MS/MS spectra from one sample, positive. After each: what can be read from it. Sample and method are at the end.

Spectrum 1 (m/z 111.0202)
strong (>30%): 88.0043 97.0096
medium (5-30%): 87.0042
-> Unknown. Retention 9.6 min.

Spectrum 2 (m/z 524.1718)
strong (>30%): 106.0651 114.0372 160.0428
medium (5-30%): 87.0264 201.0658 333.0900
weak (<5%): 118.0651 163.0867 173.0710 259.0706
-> No annotation. Retention 9.7 min.

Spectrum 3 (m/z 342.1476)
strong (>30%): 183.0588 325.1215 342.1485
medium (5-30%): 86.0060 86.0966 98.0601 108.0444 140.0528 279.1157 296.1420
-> Likely formula C15H23N3O4S ([M+H]+, ion C15H24N3O4S+). Retention 9.8 min.
Peak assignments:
- 86.0060 C3H4NS+
- 86.0966 C5H12N+
- 98.0601 C5H8NO+
- 108.0444 C6H6NO+
- 140.0528 C7H10NS+
- 183.0588 C8H11N2OS+
- 279.1157 C14H19N2O2S+ (loss of CH5NO2)
- 296.1420 C14H22N3O2S+ (loss of CH2O2)
- 325.1215 C15H21N2O4S+ (loss of NH3)
- 342.1485 precursor

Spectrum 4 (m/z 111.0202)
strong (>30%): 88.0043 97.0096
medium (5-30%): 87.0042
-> No annotation. Retention 9.8 min.

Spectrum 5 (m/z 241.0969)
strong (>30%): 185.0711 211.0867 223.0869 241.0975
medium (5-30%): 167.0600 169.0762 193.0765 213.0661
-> Likely formula C14H12N2O2 ([M+H]+, ion C14H13N2O2+). Retention 9.9 min.
Structure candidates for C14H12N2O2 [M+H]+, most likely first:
- 3-hydroxy-1-(9H-pyrido[3,4-b]indol-1-yl)propan-1-one, O=C(CCO)c1nccc2c1[nH]c1ccccc12 (in silico): 0.21
- other: 0.79
Peak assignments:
- 167.0600 C11H7N2+ (loss of C3H6O2)
- 169.0762 C11H9N2+ (loss of C3H4O2)
- 185.0711 C11H9N2O+ (loss of C3H4O)
- 193.0765 C13H9N2+ (loss of CH4O2)
- 211.0867 C13H11N2O+ (loss of CH2O)
- 213.0661 C12H9N2O2+ (loss of C2H4)
- 223.0869 C14H11N2O+ (loss of H2O)
- 241.0975 precursor

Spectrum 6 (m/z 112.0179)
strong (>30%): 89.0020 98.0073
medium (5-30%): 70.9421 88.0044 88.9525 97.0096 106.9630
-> Unknown. Retention 9.9 min.

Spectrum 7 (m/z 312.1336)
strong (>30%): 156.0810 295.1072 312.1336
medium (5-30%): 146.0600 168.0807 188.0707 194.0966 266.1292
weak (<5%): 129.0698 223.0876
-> Likely formula C17H17N3O3 ([M+H]+, ion C17H18N3O3+). Retention 9.9 min.
Peak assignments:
- 129.0698 C10H9+
- 146.0600 C9H8NO+
- 156.0810 C11H10N+
- 168.0807 C12H10N+
- 188.0707 C11H10NO2+
- 194.0966 C14H12N+
- 223.0876 C14H11N2O+ (loss of C3H7NO2)
- 266.1292 C16H16N3O+ (loss of CH2O2)
- 295.1072 C17H15N2O3+ (loss of NH3)
- 312.1336 precursor

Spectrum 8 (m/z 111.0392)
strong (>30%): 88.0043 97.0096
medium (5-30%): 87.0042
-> Unassigned. Retention 10.3 min.

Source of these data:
Mass spectrometer: Q Exactive
Method: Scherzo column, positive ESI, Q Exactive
Run type: blank
Data set: Tomato Endophyte Positive Mode
